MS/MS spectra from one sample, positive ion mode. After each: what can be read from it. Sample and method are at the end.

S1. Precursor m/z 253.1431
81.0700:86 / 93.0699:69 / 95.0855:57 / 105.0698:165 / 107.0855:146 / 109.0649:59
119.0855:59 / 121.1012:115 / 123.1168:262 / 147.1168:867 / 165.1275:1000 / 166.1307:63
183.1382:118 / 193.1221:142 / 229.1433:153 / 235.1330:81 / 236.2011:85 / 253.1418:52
Composition C14H21O4+; not identified further. RT 226 s.
Annotated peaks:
- m/z 81.0700 C6H9+
- m/z 93.0699 C7H9+
- m/z 95.0855 C7H11+
- m/z 105.0698 C8H9+
- m/z 107.0855 C8H11+
- m/z 109.0649 C7H9O+
- m/z 119.0855 C9H11+
- m/z 121.1012 C9H13+
- m/z 123.1168 C9H15+
- m/z 147.1168 C11H15+
- m/z 165.1275 C11H17O+ (C3H4O3 lost)
- m/z 183.1382 C11H19O2+ (C3H2O2 lost)
- m/z 193.1221 C12H17O2+ (C2H4O2 lost)
- m/z 235.1330 C14H19O3+ (H2O lost)
- m/z 253.1418 precursor

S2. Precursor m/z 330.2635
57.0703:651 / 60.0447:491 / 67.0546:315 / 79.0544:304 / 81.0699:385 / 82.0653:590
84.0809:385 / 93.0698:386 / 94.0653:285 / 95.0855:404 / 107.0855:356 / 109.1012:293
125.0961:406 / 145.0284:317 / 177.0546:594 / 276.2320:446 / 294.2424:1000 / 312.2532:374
Likely formula C18H35NO4 ([M+H]+, ion C18H36NO4+). RT 228 s.
Annotated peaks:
- m/z 57.0703 C4H9+
- m/z 60.0447 C2H6NO+
- m/z 67.0546 C5H7+
- m/z 79.0544 C6H7+
- m/z 81.0699 C6H9+
- m/z 82.0653 C5H8N+
- m/z 84.0809 C5H10N+
- m/z 93.0698 C7H9+
- m/z 94.0653 C6H8N+
- m/z 95.0855 C7H11+
- m/z 107.0855 C8H11+
- m/z 109.1012 C8H13+
- m/z 125.0961 C8H13O+
- m/z 276.2320 C18H30NO+ (3 H2O lost)
- m/z 294.2424 C18H32NO2+ (2 H2O lost)
- m/z 312.2532 C18H34NO3+ (H2O lost)

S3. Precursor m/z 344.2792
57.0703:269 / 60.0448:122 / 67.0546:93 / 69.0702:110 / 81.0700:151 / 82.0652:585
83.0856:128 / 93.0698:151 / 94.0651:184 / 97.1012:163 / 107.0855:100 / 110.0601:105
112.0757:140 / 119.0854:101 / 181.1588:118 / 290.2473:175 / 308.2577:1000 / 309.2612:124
Composition C19H38NO4+; not identified further. RT 233 s.
Annotated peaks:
- m/z 57.0703 C4H9+
- m/z 60.0448 C2H6NO+
- m/z 67.0546 C5H7+
- m/z 69.0702 C5H9+
- m/z 81.0700 C6H9+
- m/z 82.0652 C5H8N+
- m/z 83.0856 C6H11+
- m/z 93.0698 C7H9+
- m/z 94.0651 C6H8N+
- m/z 97.1012 C7H13+
- m/z 107.0855 C8H11+
- m/z 110.0601 C6H8NO+
- m/z 112.0757 C6H10NO+
- m/z 119.0854 C9H11+
- m/z 181.1588 C12H21O+
- m/z 290.2473 C19H32NO+ (3 H2O lost)
- m/z 308.2577 C19H34NO2+ (2 H2O lost)

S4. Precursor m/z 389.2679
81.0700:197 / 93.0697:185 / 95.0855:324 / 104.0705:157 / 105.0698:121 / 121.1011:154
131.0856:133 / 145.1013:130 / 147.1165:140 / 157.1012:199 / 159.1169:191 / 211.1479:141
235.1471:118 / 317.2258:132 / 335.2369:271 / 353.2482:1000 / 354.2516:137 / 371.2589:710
Composition C24H37O4+; not identified further. Likely class: Steroids and steroid derivatives. RT 239 s.
Annotated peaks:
- m/z 81.0700 C6H9+
- m/z 93.0697 C7H9+
- m/z 95.0855 C7H11+
- m/z 105.0698 C8H9+
- m/z 121.1011 C9H13+
- m/z 131.0856 C10H11+
- m/z 145.1013 C11H13+
- m/z 147.1165 C11H15+
- m/z 157.1012 C12H13+
- m/z 159.1169 C12H15+
- m/z 211.1479 C16H19+
- m/z 317.2258 C24H29+ (H8O4 lost)
- m/z 335.2369 C24H31O+ (3 H2O lost)
- m/z 353.2482 C24H33O2+ (2 H2O lost)
- m/z 371.2589 C24H35O3+ (H2O lost)

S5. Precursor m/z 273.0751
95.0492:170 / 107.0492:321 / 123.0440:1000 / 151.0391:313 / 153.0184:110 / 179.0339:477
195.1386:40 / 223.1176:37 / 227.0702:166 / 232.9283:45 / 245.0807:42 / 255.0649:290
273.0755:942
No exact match. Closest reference: Dihydrodaidzein, O=C1c2ccc(O)cc2OCC1c1ccc(O)cc1 ([M+H]+ 257.0808), shifted by +15.9949 (+O). 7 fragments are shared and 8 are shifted. Formula C15H12O5, [M+H]+. Likely change: an extra oxygen (hydroxylated or oxidized form). The link is tentative. RT 241 s.
Annotated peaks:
- m/z 95.0492 C6H7O+
- m/z 107.0492 C7H7O+
- m/z 123.0440 C7H7O2+
- m/z 151.0391 C8H7O3+
- m/z 153.0184 C7H5O4+
- m/z 179.0339 C9H7O4+ (C6H6O lost)
- m/z 227.0702 C14H11O3+ (CH2O2 lost)
- m/z 245.0807 C14H13O4+ (CO lost)
- m/z 255.0649 C15H11O4+ (H2O lost)
- m/z 273.0755 precursor

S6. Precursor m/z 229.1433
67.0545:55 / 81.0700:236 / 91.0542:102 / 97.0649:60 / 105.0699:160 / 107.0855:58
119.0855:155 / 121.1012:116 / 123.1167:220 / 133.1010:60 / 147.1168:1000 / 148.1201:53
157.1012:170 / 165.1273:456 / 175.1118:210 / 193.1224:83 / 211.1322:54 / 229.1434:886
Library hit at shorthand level: FA 12:2;O2 | C12H20O4 | [M+H]+. Class: fatty acid. RT 243 s.
Annotated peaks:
- m/z 67.0545 C5H7+
- m/z 81.0700 C6H9+
- m/z 91.0542 C7H7+
- m/z 97.0649 C6H9O+
- m/z 105.0699 C8H9+
- m/z 107.0855 C8H11+
- m/z 119.0855 C9H11+
- m/z 121.1012 C9H13+
- m/z 123.1167 C9H15+
- m/z 133.1010 C10H13+ (C2H8O4 lost)
- m/z 147.1168 C11H15+ (CH6O4 lost)
- m/z 157.1012 C12H13+ (H8O4 lost)
- m/z 165.1273 C11H17O+ (CH2O2 + H2O lost)
- m/z 175.1118 C12H15O+ (3 H2O lost)
- m/z 193.1224 C12H17O2+ (2 H2O lost)
- m/z 229.1434 precursor

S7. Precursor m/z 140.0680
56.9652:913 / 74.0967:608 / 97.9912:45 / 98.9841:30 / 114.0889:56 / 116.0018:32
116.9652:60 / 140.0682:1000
Unassigned. RT 243 s.

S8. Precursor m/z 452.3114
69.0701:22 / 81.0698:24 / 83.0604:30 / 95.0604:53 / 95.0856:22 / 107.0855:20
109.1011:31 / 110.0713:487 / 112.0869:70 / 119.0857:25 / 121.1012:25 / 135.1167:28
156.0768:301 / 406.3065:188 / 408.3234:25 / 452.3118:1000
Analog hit: His-CA | CC(CCC(=O)NC(Cc1c[nH]cn1)C(=O)O)C1CCC2C3C(O)CC4CC(O)CCC4(C)C3CC(O)C12C | [M+H-H2O]+ | delta -76.0313 | -C6H4. 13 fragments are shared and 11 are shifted. That gives C24H42N3O5+. The formula is firmer than the structure. RT 245 s.
Annotated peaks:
- m/z 69.0701 C5H9+
- m/z 81.0698 C6H9+
- m/z 83.0604 C4H7N2+
- m/z 95.0604 C5H7N2+
- m/z 95.0856 C7H11+
- m/z 107.0855 C8H11+
- m/z 109.1011 C8H13+
- m/z 110.0713 C5H8N3+
- m/z 112.0869 C5H10N3+
- m/z 119.0857 C9H11+
- m/z 121.1012 C9H13+
- m/z 135.1167 C10H15+
- m/z 156.0768 C6H10N3O2+
- m/z 452.3118 precursor

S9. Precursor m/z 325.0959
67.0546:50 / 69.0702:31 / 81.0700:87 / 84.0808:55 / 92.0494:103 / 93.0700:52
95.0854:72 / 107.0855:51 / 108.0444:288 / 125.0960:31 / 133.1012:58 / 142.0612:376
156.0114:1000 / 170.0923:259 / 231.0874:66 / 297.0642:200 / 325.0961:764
Likely formula C13H16N4O4S ([M+H]+, ion C13H17N4O4S+). Likely class: Benzene and substituted derivatives. RT 245 s.
Possible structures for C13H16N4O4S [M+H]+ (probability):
- CCOc1nc(NS(=O)(=O)c2ccc(N)cc2)cc(OC)n1 (in silico) (9%)
- CCOc1cc(NS(=O)(=O)c2ccc(N)cc2)nc(OC)n1 (in silico) (5%)
- CCOc1cc(OC)nc(NS(=O)(=O)c2ccc(N)cc2)n1 (in silico) (3%)
- not listed (83%)
Annotated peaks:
- m/z 67.0546 C5H7+
- m/z 81.0700 C6H9+
- m/z 84.0808 C5H10N+
- m/z 92.0494 C6H6N+
- m/z 93.0700 C7H9+
- m/z 95.0854 C7H11+
- m/z 107.0855 C8H11+
- m/z 108.0444 C6H6NO+
- m/z 133.1012 C10H13+
- m/z 142.0612 C5H8N3O2+
- m/z 156.0114 C6H6NO2S+
- m/z 170.0923 C7H12N3O2+
- m/z 231.0874 C11H11N4O2+ (C2H6O2S lost)
- m/z 297.0642 C11H13N4O4S+ (C2H4 lost)
- m/z 325.0961 precursor

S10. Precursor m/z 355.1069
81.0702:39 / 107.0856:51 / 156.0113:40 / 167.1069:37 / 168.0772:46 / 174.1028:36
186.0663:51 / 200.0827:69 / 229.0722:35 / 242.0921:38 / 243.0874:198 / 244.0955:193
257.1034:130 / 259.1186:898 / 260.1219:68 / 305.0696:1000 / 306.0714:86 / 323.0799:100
Likely formula C14H18N4O5S ([M+H]+, ion C14H19N4O5S+). RT 247 s.
Annotated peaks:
- m/z 107.0856 C8H11+
- m/z 168.0772 C7H10N3O2+
- m/z 186.0663 C10H8N3O+
- m/z 200.0827 C11H10N3O+
- m/z 243.0874 C12H11N4O2+
- m/z 244.0955 C12H12N4O2+•
- m/z 257.1034 C13H13N4O2+ (CH6O3S lost)
- m/z 259.1186 C13H15N4O2+ (CH4O3S lost)
- m/z 305.0696 C13H13N4O3S+ (CH6O2 lost)
- m/z 323.0799 C13H15N4O4S+ (CH4O lost)

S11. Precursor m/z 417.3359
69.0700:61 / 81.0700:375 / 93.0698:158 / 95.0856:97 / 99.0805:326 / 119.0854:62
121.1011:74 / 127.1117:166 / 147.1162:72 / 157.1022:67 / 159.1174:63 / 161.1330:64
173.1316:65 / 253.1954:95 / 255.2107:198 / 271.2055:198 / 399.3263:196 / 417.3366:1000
The ion is best explained as C27H45O3+. RT 249 s.
Annotated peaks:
- m/z 69.0700 C5H9+
- m/z 81.0700 C6H9+
- m/z 93.0698 C7H9+
- m/z 95.0856 C7H11+
- m/z 99.0805 C6H11O+
- m/z 119.0854 C9H11+
- m/z 121.1011 C9H13+
- m/z 127.1117 C8H15O+
- m/z 147.1162 C11H15+
- m/z 159.1174 C12H15+
- m/z 161.1330 C12H17+
- m/z 173.1316 C13H17+
- m/z 255.2107 C19H27+
- m/z 271.2055 C19H27O+
- m/z 399.3263 C27H43O2+ (H2O lost)
- m/z 417.3366 precursor

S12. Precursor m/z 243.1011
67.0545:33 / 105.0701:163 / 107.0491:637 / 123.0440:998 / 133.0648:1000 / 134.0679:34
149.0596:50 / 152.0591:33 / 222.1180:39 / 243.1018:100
[M+H]+, C15H14O3, Oc1ccc(C2COc3cc(O)ccc3C2)cc1, Equol [level 2]. Belongs to Phenylpropanoids and polyketides / Isoflavonoids. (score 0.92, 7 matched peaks). RT 253 s.
Annotated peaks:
- m/z 105.0701 C8H9+
- m/z 107.0491 C7H7O+ hydroxybenzyl
- m/z 123.0440 C7H7O2+
- m/z 133.0648 C9H9O+
- m/z 149.0596 C9H9O2+ (*C1COc2cc(O)ccc2C1)
- m/z 243.1018 precursor

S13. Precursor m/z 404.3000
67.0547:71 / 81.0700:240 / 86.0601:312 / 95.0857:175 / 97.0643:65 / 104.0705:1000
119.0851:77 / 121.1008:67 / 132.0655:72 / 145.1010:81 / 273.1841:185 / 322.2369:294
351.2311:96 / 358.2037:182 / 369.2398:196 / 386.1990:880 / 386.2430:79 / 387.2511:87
Composition C21H42NO6+; not identified further. This ion alone may not settle the call. RT 257 s.
Annotated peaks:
- m/z 67.0547 C5H7+
- m/z 81.0700 C6H9+
- m/z 86.0601 C4H8NO+
- m/z 95.0857 C7H11+
- m/z 97.0643 C6H9O+
- m/z 104.0705 C4H10NO2+
- m/z 119.0851 C9H11+
- m/z 121.1008 C9H13+
- m/z 132.0655 C5H10NO3+
- m/z 145.1010 C11H13+
- m/z 273.1841 C18H25O2+
- m/z 322.2369 C19H32NO3+ (C2H10O3 lost)

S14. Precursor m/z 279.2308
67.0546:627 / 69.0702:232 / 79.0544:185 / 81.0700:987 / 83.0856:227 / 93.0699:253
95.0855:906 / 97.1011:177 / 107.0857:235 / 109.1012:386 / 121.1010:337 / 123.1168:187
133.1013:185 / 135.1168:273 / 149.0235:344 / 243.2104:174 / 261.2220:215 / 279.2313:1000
Composition C18H31O2+; not identified further. Likely class: Fatty Acyls. RT 264 s.
Annotated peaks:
- m/z 67.0546 C5H7+
- m/z 69.0702 C5H9+
- m/z 79.0544 C6H7+
- m/z 81.0700 C6H9+
- m/z 83.0856 C6H11+
- m/z 93.0699 C7H9+
- m/z 95.0855 C7H11+
- m/z 97.1011 C7H13+
- m/z 107.0857 C8H11+
- m/z 109.1012 C8H13+
- m/z 121.1010 C9H13+
- m/z 123.1168 C9H15+
- m/z 133.1013 C10H13+
- m/z 135.1168 C10H15+
- m/z 243.2104 C18H27+ (2 H2O lost)
- m/z 261.2220 C18H29O+ (H2O lost)
- m/z 279.2313 precursor

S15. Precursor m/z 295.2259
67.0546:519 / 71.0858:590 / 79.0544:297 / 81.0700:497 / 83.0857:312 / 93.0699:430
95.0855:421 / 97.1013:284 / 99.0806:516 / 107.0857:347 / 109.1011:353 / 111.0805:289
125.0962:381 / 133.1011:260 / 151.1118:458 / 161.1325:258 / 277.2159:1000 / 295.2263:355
Composition C18H31O3+; not identified further. RT 266 s.
Annotated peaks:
- m/z 67.0546 C5H7+
- m/z 71.0858 C5H11+
- m/z 79.0544 C6H7+
- m/z 81.0700 C6H9+
- m/z 83.0857 C6H11+
- m/z 93.0699 C7H9+
- m/z 95.0855 C7H11+
- m/z 97.1013 C7H13+
- m/z 99.0806 C6H11O+
- m/z 107.0857 C8H11+
- m/z 109.1011 C8H13+
- m/z 111.0805 C7H11O+
- m/z 125.0962 C8H13O+
- m/z 133.1011 C10H13+
- m/z 151.1118 C10H15O+
- m/z 161.1325 C12H17+
- m/z 277.2159 C18H29O2+ (H2O lost)
- m/z 295.2263 precursor

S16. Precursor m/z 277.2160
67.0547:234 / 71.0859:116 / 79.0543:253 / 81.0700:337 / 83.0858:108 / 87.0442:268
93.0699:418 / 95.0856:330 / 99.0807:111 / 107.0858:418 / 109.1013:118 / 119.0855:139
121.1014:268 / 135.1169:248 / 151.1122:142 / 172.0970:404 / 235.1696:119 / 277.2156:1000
Composition C18H29O2+; not identified further. Possibly an in-source product of S15. RT 266 s.
Annotated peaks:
- m/z 67.0547 C5H7+
- m/z 71.0859 C5H11+
- m/z 79.0543 C6H7+
- m/z 81.0700 C6H9+
- m/z 83.0858 C6H11+
- m/z 87.0442 C4H7O2+
- m/z 93.0699 C7H9+
- m/z 95.0856 C7H11+
- m/z 99.0807 C6H11O+
- m/z 107.0858 C8H11+
- m/z 109.1013 C8H13+
- m/z 119.0855 C9H11+
- m/z 121.1014 C9H13+
- m/z 135.1169 C10H15+
- m/z 151.1122 C10H15O+
- m/z 235.1696 C15H23O2+ (C3H6 lost)
- m/z 277.2156 precursor

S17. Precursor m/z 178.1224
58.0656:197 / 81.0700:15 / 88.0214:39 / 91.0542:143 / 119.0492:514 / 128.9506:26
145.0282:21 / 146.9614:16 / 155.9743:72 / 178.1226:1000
Composition C11H16NO+; not identified further. RT 268 s.
Possible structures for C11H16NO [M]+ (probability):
- (3-formylphenyl)methyl-trimethylazanium, C[N+](C)(C)Cc1cccc(C=O)c1 (34%)
- (2-formylphenyl)methyl-trimethylazanium, C[N+](C)(C)Cc1ccccc1C=O (27%)
- trimethyl(phenacyl)azanium, C[N+](C)(C)CC(=O)c1ccccc1 (16%)
- (4-formylphenyl)methyl-trimethylazanium, C[N+](C)(C)Cc1ccc(C=O)cc1 (4%)
- not listed (19%)
Annotated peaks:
- m/z 58.0656 C3H8N+
- m/z 91.0542 C7H7+ (C4H9NO lost)
- m/z 119.0492 C8H7O+ (C3H9N lost)
- m/z 178.1226 precursor

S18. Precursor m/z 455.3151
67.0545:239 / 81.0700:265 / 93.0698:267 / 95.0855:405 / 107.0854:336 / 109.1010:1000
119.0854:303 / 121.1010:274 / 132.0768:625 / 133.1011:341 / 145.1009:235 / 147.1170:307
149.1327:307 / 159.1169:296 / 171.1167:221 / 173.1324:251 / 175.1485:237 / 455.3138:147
Composition C29H43O4+; not identified further. RT 269 s.
Annotated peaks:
- m/z 67.0545 C5H7+
- m/z 81.0700 C6H9+
- m/z 93.0698 C7H9+
- m/z 95.0855 C7H11+
- m/z 107.0854 C8H11+
- m/z 109.1010 C8H13+
- m/z 119.0854 C9H11+
- m/z 121.1010 C9H13+
- m/z 133.1011 C10H13+
- m/z 145.1009 C11H13+
- m/z 147.1170 C11H15+
- m/z 149.1327 C11H17+
- m/z 159.1169 C12H15+
- m/z 171.1167 C13H15+
- m/z 173.1324 C13H17+
- m/z 175.1485 C13H19+
- m/z 455.3138 precursor

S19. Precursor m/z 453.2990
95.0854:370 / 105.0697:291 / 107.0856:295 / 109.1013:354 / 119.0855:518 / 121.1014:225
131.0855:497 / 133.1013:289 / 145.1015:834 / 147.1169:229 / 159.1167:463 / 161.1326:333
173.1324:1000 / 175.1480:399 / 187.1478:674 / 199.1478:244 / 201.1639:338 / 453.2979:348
Composition C29H41O4+; not identified further. RT 271 s.
Annotated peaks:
- m/z 95.0854 C7H11+
- m/z 105.0697 C8H9+
- m/z 107.0856 C8H11+
- m/z 109.1013 C8H13+
- m/z 119.0855 C9H11+
- m/z 121.1014 C9H13+
- m/z 131.0855 C10H11+
- m/z 133.1013 C10H13+
- m/z 145.1015 C11H13+
- m/z 147.1169 C11H15+
- m/z 159.1167 C12H15+
- m/z 161.1326 C12H17+
- m/z 173.1324 C13H17+
- m/z 175.1480 C13H19+
- m/z 187.1478 C14H19+
- m/z 199.1478 C15H19+
- m/z 201.1639 C15H21+
- m/z 453.2979 precursor

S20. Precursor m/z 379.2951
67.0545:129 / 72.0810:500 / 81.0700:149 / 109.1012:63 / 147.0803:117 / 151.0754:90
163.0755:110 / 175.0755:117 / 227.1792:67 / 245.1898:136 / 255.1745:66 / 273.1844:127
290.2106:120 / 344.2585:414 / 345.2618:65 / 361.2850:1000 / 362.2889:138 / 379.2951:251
Composition C22H39N2O3+; not identified further. RT 273 s.
Annotated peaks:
- m/z 67.0545 C5H7+
- m/z 72.0810 C4H10N+
- m/z 81.0700 C6H9+
- m/z 109.1012 C8H13+
- m/z 147.0803 C10H11O+
- m/z 151.0754 C9H11O2+
- m/z 163.0755 C10H11O2+
- m/z 175.0755 C11H11O2+
- m/z 245.1898 C17H25O+
- m/z 290.2106 C18H28NO2+ (C4H11NO lost)
- m/z 344.2585 C22H34NO2+ (H2O + NH3 lost)
- m/z 361.2850 C22H37N2O2+ (H2O lost)
- m/z 379.2951 precursor

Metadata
Organism: Mus musculus
Mass spectrometer: Q Exactive
Preparation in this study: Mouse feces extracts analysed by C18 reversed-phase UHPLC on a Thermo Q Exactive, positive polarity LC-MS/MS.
Genotype: ob/ob leptin-deficient
Material: feces
Medium: normal chow diet
Title: SEED - Fpr1
MassIVE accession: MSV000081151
